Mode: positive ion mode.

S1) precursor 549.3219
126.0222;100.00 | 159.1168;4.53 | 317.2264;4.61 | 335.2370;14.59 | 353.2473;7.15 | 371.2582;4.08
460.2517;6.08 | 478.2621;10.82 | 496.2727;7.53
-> Level 3: related to the [M+NH4]+ ion of taurohyocholic acid, CC(CCC(=O)NCCS(=O)(=O)O)C1CCC2C3C(O)C(O)C4CC(O)CCC4(C)C3CCC12C, with +O (+15.9949 Da). So [M+NH4]+ of C26H45NO8S. The scaffold is a hypothesis. Retention 191 s.
Assigned peaks: 126.0222: C2H8NO3S+ | 159.1168: C12H15+ | 371.2582: C24H35O3+

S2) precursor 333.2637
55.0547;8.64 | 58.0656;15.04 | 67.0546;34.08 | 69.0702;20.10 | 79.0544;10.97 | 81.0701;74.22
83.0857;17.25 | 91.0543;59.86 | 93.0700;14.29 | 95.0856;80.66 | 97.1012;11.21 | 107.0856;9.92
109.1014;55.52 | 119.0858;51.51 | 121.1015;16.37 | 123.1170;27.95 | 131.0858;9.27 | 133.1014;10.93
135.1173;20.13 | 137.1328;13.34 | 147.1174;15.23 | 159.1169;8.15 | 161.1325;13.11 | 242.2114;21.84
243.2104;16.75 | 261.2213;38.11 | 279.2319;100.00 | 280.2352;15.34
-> Likely formula C18H36O5 ([M+H]+, ion C18H37O5+). Confidence 0.95. Retention 229 s.
Assigned peaks: 55.0547: C4H7+ | 67.0546: C5H7+ | 69.0702: C5H9+ | 79.0544: C6H7+ | 81.0701: C6H9+ | 83.0857: C6H11+ | 91.0543: C7H7+ | 93.0700: C7H9+ | 95.0856: C7H11+ | 97.1012: C7H13+ | 107.0856: C8H11+ | 109.1014: C8H13+ | 119.0858: C9H11+ | 121.1015: C9H13+ | 123.1170: C9H15+ | 131.0858: C10H11+ | 133.1014: C10H13+ | 135.1173: C10H15+ | 137.1328: C10H17+ | 147.1174: C11H15+ | 159.1169: C12H15+ | 161.1325: C12H17+ | 243.2104: C18H27+ (loss of H10O5) | 261.2213: C18H29O+ (loss of H8O4) | 279.2319: C18H31O2+ (loss of 3 H2O)
Possible structures for C18H36O5 [M+H]+ (probability): CCCCCC(O)C(O)CC(O)CCCCCCCCC(=O)O (in silico) (0.05) | 9,10,13-trihydroxystearic acid, CCCCCC(O)CCC(O)C(O)CCCCCCCC(=O)O (0.04) | 9,12,13-trihydroxyoctadecanoic acid, CCCCCC(O)C(O)CCC(O)CCCCCCCC(=O)O (in silico) (0.03) | something else (0.88)

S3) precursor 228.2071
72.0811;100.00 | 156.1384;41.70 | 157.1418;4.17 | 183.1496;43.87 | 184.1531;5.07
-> The ion is C12H26N3O+. Confidence 0.92. Retention 189 s.
Assigned peaks: 72.0811: C4H10N+ | 156.1384: C9H18NO+ (loss of C3H8N2) | 183.1496: C10H19N2O+ (loss of C2H7N)

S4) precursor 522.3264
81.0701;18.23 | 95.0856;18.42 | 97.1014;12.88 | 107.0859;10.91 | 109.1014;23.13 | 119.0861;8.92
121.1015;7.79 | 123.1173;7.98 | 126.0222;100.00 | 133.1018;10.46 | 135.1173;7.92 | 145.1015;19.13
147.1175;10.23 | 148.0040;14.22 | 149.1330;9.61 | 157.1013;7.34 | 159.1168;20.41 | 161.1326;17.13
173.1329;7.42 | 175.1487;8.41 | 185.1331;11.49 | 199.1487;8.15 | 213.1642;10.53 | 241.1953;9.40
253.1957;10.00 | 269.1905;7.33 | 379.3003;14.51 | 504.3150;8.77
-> Level 3: related to the [M+H-2H2O]+ ion of (((7a,12b)-7,12-dihydroxy-24-oxocholan-24-yl)amino)ethanesulfonic acid, CC(CCC(=O)NCCS(=O)(=O)O)C1CCC2C3C(O)CC4CCCCC4(C)C3CC(O)C12C, with +C3H6O (+58.0419 Da). Ion formula C29H48NO5S+. The formula is firmer than the structure. Retention 230 s.
Assigned peaks: 81.0701: C6H9+ | 95.0856: C7H11+ | 107.0859: C8H11+ | 109.1014: C8H13+ | 119.0861: C9H11+ | 121.1015: C9H13+ | 123.1173: C9H15+ | 126.0222: C2H8NO3S+ | 133.1018: C10H13+ | 135.1173: C10H15+ | 145.1015: C11H13+ | 147.1175: C11H15+ | 149.1330: C11H17+ | 157.1013: C12H13+ | 159.1168: C12H15+ | 161.1326: C12H17+ | 173.1329: C13H17+ | 175.1487: C13H19+ | 185.1331: C14H17+ | 199.1487: C15H19+ | 213.1642: C16H21+ | 269.1905: C19H25O+ | 379.3003: C27H39O+

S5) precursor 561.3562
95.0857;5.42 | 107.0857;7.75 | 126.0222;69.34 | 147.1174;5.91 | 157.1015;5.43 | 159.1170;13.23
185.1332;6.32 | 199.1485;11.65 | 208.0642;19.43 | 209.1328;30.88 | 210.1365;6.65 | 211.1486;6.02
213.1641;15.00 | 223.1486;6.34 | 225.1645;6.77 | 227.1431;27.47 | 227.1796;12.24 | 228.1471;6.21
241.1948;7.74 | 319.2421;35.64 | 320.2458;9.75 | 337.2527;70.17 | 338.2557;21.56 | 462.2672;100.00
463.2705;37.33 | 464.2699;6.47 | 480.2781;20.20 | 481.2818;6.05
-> Likely formula C28H49NO7S ([M+NH4]+, ion C28H53N2O7S+). Confidence 0.75. Retention 218 s.
Assigned peaks: 95.0857: C7H11+ | 107.0857: C8H11+ | 126.0222: C2H8NO3S+ | 147.1174: C11H15+ | 157.1015: C12H13+ | 159.1170: C12H15+ | 185.1332: C14H17+ | 199.1485: C15H19+ | 208.0642: C7H14NO4S+ | 211.1486: C16H19+ | 213.1641: C16H21+ | 225.1645: C17H21+ | 227.1431: C16H19O+ | 227.1796: C17H23+ | 241.1948: C18H25+ | 319.2421: C16H35N2O2S+ | 337.2527: C16H37N2O3S+ | 462.2672: C26H40NO4S+ (loss of C2H13NO3) | 480.2781: C26H42NO5S+ (loss of C2H11NO2)

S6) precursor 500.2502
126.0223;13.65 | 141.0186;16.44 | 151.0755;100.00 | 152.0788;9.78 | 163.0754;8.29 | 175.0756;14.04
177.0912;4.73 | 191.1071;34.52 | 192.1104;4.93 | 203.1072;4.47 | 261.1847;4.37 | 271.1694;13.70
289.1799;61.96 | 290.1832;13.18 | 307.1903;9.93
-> Likely formula C24H34O10 ([M+NH4]+, ion C24H38NO10+). Confidence 0.98. Retention 226 s.
Assigned peaks: 141.0186: C6H5O4+ | 151.0755: C9H11O2+ | 163.0754: C10H11O2+ | 175.0756: C11H11O2+ | 177.0912: C11H13O2+ | 191.1071: C12H15O2+ | 203.1072: C13H15O2+ | 261.1847: C17H25O2+ | 271.1694: C18H23O2+ | 289.1799: C18H25O3+ | 307.1903: C18H27O4+

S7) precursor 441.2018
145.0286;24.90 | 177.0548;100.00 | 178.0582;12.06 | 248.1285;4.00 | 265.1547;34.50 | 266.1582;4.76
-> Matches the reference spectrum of Diferuloyl putrescine. Formula C24H28N2O6, ion [M+H]+, structure Oc1ccc(C=CC(=O)NCCCCNC(=O)C=Cc2ccc(O)c(OC)c2)cc1OC. Retention 199 s.
Assigned peaks: 145.0286: C9H5O2+ | 177.0548: C10H9O3+ feruloyl acylium | 248.1285: C14H18NO3+ from *CCCCNC(=O)C=Cc1ccc(O)c(OC)c1 | 265.1547: C14H21N2O3+ from *NCCCCNC(=O)C=Cc1ccc(O)c(OC)c1

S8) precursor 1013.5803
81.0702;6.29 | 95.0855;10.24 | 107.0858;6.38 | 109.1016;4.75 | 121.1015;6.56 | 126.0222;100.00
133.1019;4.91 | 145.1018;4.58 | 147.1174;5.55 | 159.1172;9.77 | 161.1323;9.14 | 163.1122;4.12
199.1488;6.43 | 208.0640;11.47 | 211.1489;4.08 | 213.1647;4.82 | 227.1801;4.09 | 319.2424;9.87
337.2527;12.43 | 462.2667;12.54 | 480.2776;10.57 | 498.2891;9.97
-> The ion is C52H89N2O13S2+. This ion alone may not settle the call. Confidence 0.91. Retention 204 s.
Assigned peaks: 81.0702: C6H9+ | 95.0855: C7H11+ | 107.0858: C8H11+ | 109.1016: C8H13+ | 121.1015: C9H13+ | 126.0222: C2H8NO3S+ | 133.1019: C10H13+ | 145.1018: C11H13+ | 147.1174: C11H15+ | 159.1172: C12H15+ | 161.1323: C12H17+ | 163.1122: C11H15O+ | 199.1488: C15H19+ | 208.0640: C7H14NO4S+ | 211.1489: C16H19+ | 213.1647: C16H21+ | 227.1801: C17H23+ | 462.2667: C26H40NO4S+ | 498.2891: C26H44NO6S+

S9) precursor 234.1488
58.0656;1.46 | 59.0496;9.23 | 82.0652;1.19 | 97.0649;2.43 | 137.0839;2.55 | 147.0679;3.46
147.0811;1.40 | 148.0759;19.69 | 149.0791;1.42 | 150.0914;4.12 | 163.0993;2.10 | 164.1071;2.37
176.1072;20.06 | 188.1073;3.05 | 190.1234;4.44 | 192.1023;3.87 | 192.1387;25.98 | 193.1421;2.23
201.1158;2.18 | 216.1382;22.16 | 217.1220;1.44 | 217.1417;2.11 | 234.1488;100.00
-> The ion is C14H20NO2+. Confidence 0.97. Retention 180 s.
Assigned peaks: 58.0656: C3H8N+ | 59.0496: C3H7O+ | 82.0652: C5H8N+ | 97.0649: C6H9O+ | 147.0679: C9H9NO+• | 147.0811: C10H11O+ (loss of C4H9NO) | 148.0759: C9H10NO+ (loss of C5H10O) | 150.0914: C9H12NO+ (loss of C5H8O) | 164.1071: C10H14NO+ (loss of C4H6O) | 176.1072: C11H14NO+ (loss of C3H6O) | 188.1073: C12H14NO+ (loss of C2H6O) | 190.1234: C12H16NO+ (loss of C2H4O) | 192.1023: C11H14NO2+ (loss of C3H6) | 192.1387: C12H18NO+ (loss of C2H2O) | 216.1382: C14H18NO+ (loss of H2O) | 217.1220: C14H17O2+ (loss of NH3) | 234.1488: C14H20NO2+ (precursor)

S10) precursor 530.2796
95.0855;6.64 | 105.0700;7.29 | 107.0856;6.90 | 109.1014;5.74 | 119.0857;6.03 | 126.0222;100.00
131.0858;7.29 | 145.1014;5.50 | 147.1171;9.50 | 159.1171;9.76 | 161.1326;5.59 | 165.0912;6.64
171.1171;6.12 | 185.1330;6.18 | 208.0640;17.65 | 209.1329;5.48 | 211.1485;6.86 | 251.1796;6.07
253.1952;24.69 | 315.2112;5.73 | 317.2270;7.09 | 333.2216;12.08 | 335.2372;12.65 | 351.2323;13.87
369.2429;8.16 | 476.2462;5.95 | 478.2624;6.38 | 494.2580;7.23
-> Ion formula probably C26H44NO8S+. Class: Steroids and steroid derivatives. Confidence 0.70. Retention 187 s.
Assigned peaks: 95.0855: C7H11+ | 105.0700: C8H9+ | 107.0856: C8H11+ | 109.1014: C8H13+ | 119.0857: C9H11+ | 126.0222: C2H8NO3S+ | 131.0858: C10H11+ | 145.1014: C11H13+ | 147.1171: C11H15+ | 159.1171: C12H15+ | 161.1326: C12H17+ | 165.0912: C10H13O2+ | 171.1171: C13H15+ | 185.1330: C14H17+ | 208.0640: C7H14NO4S+ | 209.1329: C16H17+ | 211.1485: C16H19+ | 251.1796: C19H23+ | 253.1952: C19H25+ | 315.2112: C24H27+ | 317.2270: C24H29+ | 333.2216: C24H29O+ | 335.2372: C24H31O+ | 351.2323: C24H31O2+ | 369.2429: C24H33O3+ | 476.2462: C26H38NO5S+ (loss of 3 H2O) | 494.2580: C26H40NO6S+ (loss of 2 H2O)
Possible structures for C26H43NO8S [M+H]+ (probability): CC(C=CC(=O)NCCS(=O)(=O)O)C1CCC2C3C(O)C(O)C4CC(O)CCC4(C)C3CC(O)C12C (0.09) | CC(CCC(=O)NCCS(=O)(=O)O)C1CCC2C3C(OO)C=C4CC(O)CCC4(C)C3CC(O)C12C (in silico) (0.03) | something else (0.88)

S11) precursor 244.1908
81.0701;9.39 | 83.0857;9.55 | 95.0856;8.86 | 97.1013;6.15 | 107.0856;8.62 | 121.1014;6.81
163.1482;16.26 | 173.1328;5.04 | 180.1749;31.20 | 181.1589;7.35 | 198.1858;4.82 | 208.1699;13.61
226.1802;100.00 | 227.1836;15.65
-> Likely formula C13H25NO3 ([M+H]+, ion C13H26NO3+). Confidence 0.98. Retention 229 s.
Assigned peaks: 81.0701: C6H9+ | 83.0857: C6H11+ | 95.0856: C7H11+ | 97.1013: C7H13+ | 107.0856: C8H11+ | 121.1014: C9H13+ | 163.1482: C12H19+ (loss of CH7NO3) | 173.1328: C13H17+ (loss of H9NO3) | 180.1749: C12H22N+ (loss of CH2O2 + H2O) | 181.1589: C12H21O+ (loss of CH5NO2) | 198.1858: C12H24NO+ (loss of CH2O2) | 208.1699: C13H22NO+ (loss of 2 H2O) | 226.1802: C13H24NO2+ (loss of H2O)
Possible structures for C13H25NO3 [M+H]+ (probability): 13-amino-13-oxotridecanoic acid, NC(=O)CCCCCCCCCCCC(=O)O (in silico) (0.21) | something else (0.79)

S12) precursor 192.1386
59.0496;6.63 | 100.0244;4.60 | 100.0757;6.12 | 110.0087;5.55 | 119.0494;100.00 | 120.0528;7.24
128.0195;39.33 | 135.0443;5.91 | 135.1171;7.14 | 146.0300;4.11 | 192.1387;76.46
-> The ion is C12H18NO+. Confidence 1.00. Retention 238 s.
Assigned peaks: 59.0496: C3H7O+ | 100.0757: C5H10NO+ (loss of C7H8) | 119.0494: C8H7O+ (loss of C4H11N) | 135.1171: C10H15+ (loss of C2H3NO) | 192.1387: C12H18NO+ (precursor)

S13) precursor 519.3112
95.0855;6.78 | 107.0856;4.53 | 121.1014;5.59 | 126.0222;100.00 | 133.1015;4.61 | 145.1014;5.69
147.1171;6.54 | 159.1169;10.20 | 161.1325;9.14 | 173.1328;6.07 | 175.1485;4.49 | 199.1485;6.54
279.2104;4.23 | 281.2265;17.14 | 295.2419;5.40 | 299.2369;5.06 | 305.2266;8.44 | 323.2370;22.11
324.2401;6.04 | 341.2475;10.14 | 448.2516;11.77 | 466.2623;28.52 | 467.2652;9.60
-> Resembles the [M+NH4]+ spectrum of taurohyocholic acid (CC(CCC(=O)NCCS(=O)(=O)O)C1CCC2C3C(O)C(O)C4CC(O)CCC4(C)C3CCC12C, m/z 533.3255); the precursor differs by -CH2. Likely C25H43NO7S, observed as [M+NH4]+. The scaffold is a hypothesis. Retention 183 s.
Assigned peaks: 95.0855: C7H11+ | 107.0856: C8H11+ | 121.1014: C9H13+ | 126.0222: C2H8NO3S+ | 133.1015: C10H13+ | 145.1014: C11H13+ | 147.1171: C11H15+ | 159.1169: C12H15+ | 161.1325: C12H17+ | 173.1328: C13H17+ | 175.1485: C13H19+ | 199.1485: C15H19+ | 295.2419: C22H31+ | 341.2475: C23H33O2+

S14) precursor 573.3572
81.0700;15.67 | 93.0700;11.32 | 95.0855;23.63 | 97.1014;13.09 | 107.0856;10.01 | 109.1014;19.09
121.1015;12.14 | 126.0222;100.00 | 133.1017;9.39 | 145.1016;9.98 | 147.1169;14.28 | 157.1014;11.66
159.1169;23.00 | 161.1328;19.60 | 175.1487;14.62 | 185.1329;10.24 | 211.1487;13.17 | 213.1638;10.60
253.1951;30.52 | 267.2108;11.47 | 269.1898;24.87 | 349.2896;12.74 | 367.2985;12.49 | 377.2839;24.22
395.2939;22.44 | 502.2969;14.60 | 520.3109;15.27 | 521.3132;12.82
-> Likely formula C29H49NO7S ([M+NH4]+, ion C29H53N2O7S+). Confidence 0.87. Retention 231 s.
Assigned peaks: 81.0700: C6H9+ | 93.0700: C7H9+ | 95.0855: C7H11+ | 97.1014: C7H13+ | 107.0856: C8H11+ | 109.1014: C8H13+ | 121.1015: C9H13+ | 126.0222: C2H8NO3S+ | 133.1017: C10H13+ | 145.1016: C11H13+ | 147.1169: C11H15+ | 157.1014: C12H13+ | 159.1169: C12H15+ | 161.1328: C12H17+ | 175.1487: C13H19+ | 185.1329: C14H17+ | 211.1487: C16H19+ | 213.1638: C16H21+ | 253.1951: C19H25+ | 267.2108: C20H27+ | 269.1898: C19H25O+ | 367.2985: C26H39O+ | 502.2969: C26H46O7S+• | 520.3109: C29H46NO5S+ (loss of 2 H2O + NH3)

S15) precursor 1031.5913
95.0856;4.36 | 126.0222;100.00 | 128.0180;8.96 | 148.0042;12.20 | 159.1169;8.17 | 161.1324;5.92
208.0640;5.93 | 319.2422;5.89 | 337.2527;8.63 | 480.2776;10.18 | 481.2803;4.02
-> The ion is C52H91N2O14S2+. Class: Steroids and steroid derivatives. Confidence 0.99. Retention 208 s.
Assigned peaks: 95.0856: C7H11+ | 126.0222: C2H8NO3S+ | 159.1169: C12H15+ | 161.1324: C12H17+ | 208.0640: C7H14NO4S+
Possible structures for C26H45NO7S [2M+H]+ (probability): taurohyocholic acid, CC(CCC(=O)NCCS(=O)(=O)O)C1CCC2C3C(O)C(O)C4CC(O)CCC4(C)C3CCC12C (0.30) | something else (0.70)

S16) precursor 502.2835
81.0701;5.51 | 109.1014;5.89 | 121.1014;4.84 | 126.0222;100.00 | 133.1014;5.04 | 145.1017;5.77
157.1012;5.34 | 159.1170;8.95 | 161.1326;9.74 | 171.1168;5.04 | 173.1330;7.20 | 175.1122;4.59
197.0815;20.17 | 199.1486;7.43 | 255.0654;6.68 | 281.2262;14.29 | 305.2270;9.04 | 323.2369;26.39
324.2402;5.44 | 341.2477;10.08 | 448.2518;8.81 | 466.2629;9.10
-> Likely formula C25H43NO7S ([M+H]+, ion C25H44NO7S+). Class: Steroids and steroid derivatives. Confidence 0.95. Retention 184 s.
Assigned peaks: 81.0701: C6H9+ | 109.1014: C8H13+ | 121.1014: C9H13+ | 126.0222: C2H8NO3S+ | 133.1014: C10H13+ | 145.1017: C11H13+ | 157.1012: C12H13+ | 159.1170: C12H15+ | 161.1326: C12H17+ | 171.1168: C13H15+ | 173.1330: C13H17+ | 175.1122: C12H15O+ | 197.0815: C10H13O4+ | 199.1486: C15H19+ | 255.0654: C15H11O4+ | 305.2270: C23H29+ | 323.2369: C23H31O+ | 341.2477: C23H33O2+ | 448.2518: C25H38NO4S+ (loss of 3 H2O) | 466.2629: C25H40NO5S+ (loss of 2 H2O)
Possible structures for C25H43NO7S [M+H]+ (probability): CC(CC(=O)NCCS(=O)(=O)O)C1CCC2C3C(O)C(O)C4CC(O)CCC4(C)C3CCC12C (in silico) (0.15) | something else (0.85)

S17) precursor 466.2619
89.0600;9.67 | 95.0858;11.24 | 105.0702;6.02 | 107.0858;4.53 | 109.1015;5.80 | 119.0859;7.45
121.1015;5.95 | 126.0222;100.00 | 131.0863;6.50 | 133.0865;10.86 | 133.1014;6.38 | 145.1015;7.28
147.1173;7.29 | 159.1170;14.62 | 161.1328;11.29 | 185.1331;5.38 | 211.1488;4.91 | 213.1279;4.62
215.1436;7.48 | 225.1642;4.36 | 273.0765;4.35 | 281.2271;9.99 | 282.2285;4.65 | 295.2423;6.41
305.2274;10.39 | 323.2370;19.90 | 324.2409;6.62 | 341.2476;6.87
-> The ion is C25H40NO5S+. Confidence 0.99. Possibly an in-source product of S13. Retention 183 s.
Assigned peaks: 95.0858: C7H11+ | 105.0702: C8H9+ | 107.0858: C8H11+ | 109.1015: C8H13+ | 119.0859: C9H11+ | 121.1015: C9H13+ | 126.0222: C2H8NO3S+ | 131.0863: C10H11+ | 133.1014: C10H13+ | 145.1015: C11H13+ | 147.1173: C11H15+ | 159.1170: C12H15+ | 161.1328: C12H17+ | 185.1331: C14H17+ | 211.1488: C16H19+ | 213.1279: C15H17O+ | 215.1436: C15H19O+ | 225.1642: C17H21+ | 281.2271: C21H29+ | 295.2423: C22H31+ | 305.2274: C23H29+ | 323.2370: C23H31O+ | 341.2476: C23H33O2+

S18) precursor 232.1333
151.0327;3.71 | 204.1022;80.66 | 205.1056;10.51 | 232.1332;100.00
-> The ion is C14H18NO2+. Confidence 0.99. Retention 237 s.
Assigned peaks: 204.1022: C12H14NO2+ (loss of C2H4) | 232.1332: C14H18NO2+ (precursor)

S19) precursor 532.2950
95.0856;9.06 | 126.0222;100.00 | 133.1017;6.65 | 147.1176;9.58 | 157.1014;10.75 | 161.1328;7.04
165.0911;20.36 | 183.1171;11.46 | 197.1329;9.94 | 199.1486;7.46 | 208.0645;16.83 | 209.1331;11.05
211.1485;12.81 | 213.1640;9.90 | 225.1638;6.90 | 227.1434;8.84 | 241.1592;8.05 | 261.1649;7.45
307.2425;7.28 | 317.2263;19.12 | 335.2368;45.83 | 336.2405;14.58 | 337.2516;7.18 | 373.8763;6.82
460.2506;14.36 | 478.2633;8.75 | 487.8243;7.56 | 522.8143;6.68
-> Likely formula C26H45NO8S ([M+H]+, ion C26H46NO8S+). Class: Steroids and steroid derivatives. Confidence 0.92. Retention 184 s.
Assigned peaks: 95.0856: C7H11+ | 126.0222: C2H8NO3S+ | 133.1017: C10H13+ | 147.1176: C11H15+ | 157.1014: C12H13+ | 161.1328: C12H17+ | 165.0911: C10H13O2+ | 183.1171: C14H15+ | 197.1329: C15H17+ | 199.1486: C15H19+ | 208.0645: C7H14NO4S+ | 209.1331: C16H17+ | 211.1485: C16H19+ | 213.1640: C16H21+ | 225.1638: C17H21+ | 227.1434: C16H19O+ | 241.1592: C17H21O+ | 261.1649: C20H21+ | 307.2425: C23H31+ | 317.2263: C24H29+ | 335.2368: C24H31O+ | 337.2516: C24H33O+ | 460.2506: C26H38NO4S+ (loss of H8O4) | 478.2633: C26H40NO5S+ (loss of 3 H2O)
Possible structures for C26H45NO8S [M+H]+ (probability): CC(CCC(=O)NCCS(=O)(=O)O)C1CCC2(O)C3C(O)CC4CC(O)CC(O)C4(C)C3CCC12C (0.04) | CC(CCC(=O)NCCS(=O)(=O)O)C1CCC2C3C(O)C(O)C4CC(O)CCC4(C)C3CC(O)C12C (in silico) (0.03) | CC(CCC(=O)NCCS(=O)(=O)O)C1C(O)CC2C3C(O)C(O)C4CC(O)CCC4(C)C3CCC21C (in silico) (0.03) | something else (0.90)

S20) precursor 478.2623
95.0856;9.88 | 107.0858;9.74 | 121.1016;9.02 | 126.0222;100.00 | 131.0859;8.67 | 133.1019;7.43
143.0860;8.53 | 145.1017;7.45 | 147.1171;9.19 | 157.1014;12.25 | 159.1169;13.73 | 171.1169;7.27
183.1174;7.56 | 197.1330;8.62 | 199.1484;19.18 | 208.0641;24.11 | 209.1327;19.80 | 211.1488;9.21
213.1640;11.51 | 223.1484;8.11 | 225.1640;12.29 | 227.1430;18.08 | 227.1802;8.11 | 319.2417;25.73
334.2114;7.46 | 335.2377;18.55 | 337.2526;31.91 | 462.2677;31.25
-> The ion is C26H40NO5S+. Confidence 0.91. Retention 193 s.
Assigned peaks: 95.0856: C7H11+ | 107.0858: C8H11+ | 121.1016: C9H13+ | 126.0222: C2H8NO3S+ | 131.0859: C10H11+ | 133.1019: C10H13+ | 143.0860: C11H11+ | 145.1017: C11H13+ | 147.1171: C11H15+ | 157.1014: C12H13+ | 159.1169: C12H15+ | 171.1169: C13H15+ | 183.1174: C14H15+ | 197.1330: C15H17+ | 199.1484: C15H19+ | 208.0641: C7H14NO4S+ | 209.1327: C16H17+ | 211.1488: C16H19+ | 213.1640: C16H21+ | 223.1484: C17H19+ | 225.1640: C17H21+ | 227.1430: C16H19O+ | 227.1802: C17H23+ | 319.2417: C24H31+ | 335.2377: C24H31O+ | 337.2526: C24H33O+

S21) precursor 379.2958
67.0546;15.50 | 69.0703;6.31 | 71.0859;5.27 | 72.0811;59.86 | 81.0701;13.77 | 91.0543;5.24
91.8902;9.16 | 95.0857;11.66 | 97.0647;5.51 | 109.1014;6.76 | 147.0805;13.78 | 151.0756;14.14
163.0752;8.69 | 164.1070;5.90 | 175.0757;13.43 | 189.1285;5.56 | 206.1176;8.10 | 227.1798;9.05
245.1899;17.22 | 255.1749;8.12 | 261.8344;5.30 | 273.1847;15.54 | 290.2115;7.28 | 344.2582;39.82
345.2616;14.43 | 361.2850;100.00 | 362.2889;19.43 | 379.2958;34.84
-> Likely formula C22H38N2O3 ([M+H]+, ion C22H39N2O3+). Confidence 0.88. Retention 235 s.
Assigned peaks: 67.0546: C5H7+ | 69.0703: C5H9+ | 71.0859: C5H11+ | 72.0811: C4H10N+ | 81.0701: C6H9+ | 91.0543: C7H7+ | 95.0857: C7H11+ | 97.0647: C6H9O+ | 109.1014: C8H13+ | 147.0805: C10H11O+ | 151.0756: C9H11O2+ | 163.0752: C10H11O2+ | 164.1070: C10H14NO+ | 175.0757: C11H11O2+ | 189.1285: C13H17O+ | 206.1176: C12H16NO2+ | 245.1899: C17H25O+ | 290.2115: C18H28NO2+ (loss of C4H11NO) | 344.2582: C22H34NO2+ (loss of H2O + NH3) | 361.2850: C22H37N2O2+ (loss of H2O) | 379.2958: C22H39N2O3+ (precursor)

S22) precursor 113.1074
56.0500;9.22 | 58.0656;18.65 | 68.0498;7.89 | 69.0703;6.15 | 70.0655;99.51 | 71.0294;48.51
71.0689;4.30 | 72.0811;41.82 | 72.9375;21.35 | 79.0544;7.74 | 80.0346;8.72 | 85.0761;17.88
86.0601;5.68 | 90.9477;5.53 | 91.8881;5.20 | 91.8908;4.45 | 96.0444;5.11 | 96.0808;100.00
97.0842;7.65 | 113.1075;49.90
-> The ion is C6H13N2+. Confidence 1.00. Retention 231 s.
Assigned peaks: 56.0500: C3H6N+ (loss of C3H7N) | 58.0656: C3H8N+ (loss of C3H5N) | 68.0498: C4H6N+ (loss of C2H7N) | 69.0703: C5H9+ (loss of CH4N2) | 70.0655: C4H8N+ (loss of C2H5N) | 72.0811: C4H10N+ (loss of C2H3N) | 85.0761: C4H9N2+ (loss of C2H4) | 96.0808: C6H10N+ (loss of NH3) | 113.1075: C6H13N2+ (precursor)

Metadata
Organism or sample type: Mus musculus
Instrument: Q Exactive
Run details: material: feces; treatment: mono-colonized with Lactobacillus rhamnosus
Data set: Mono-Colonized GF Reporter Mice
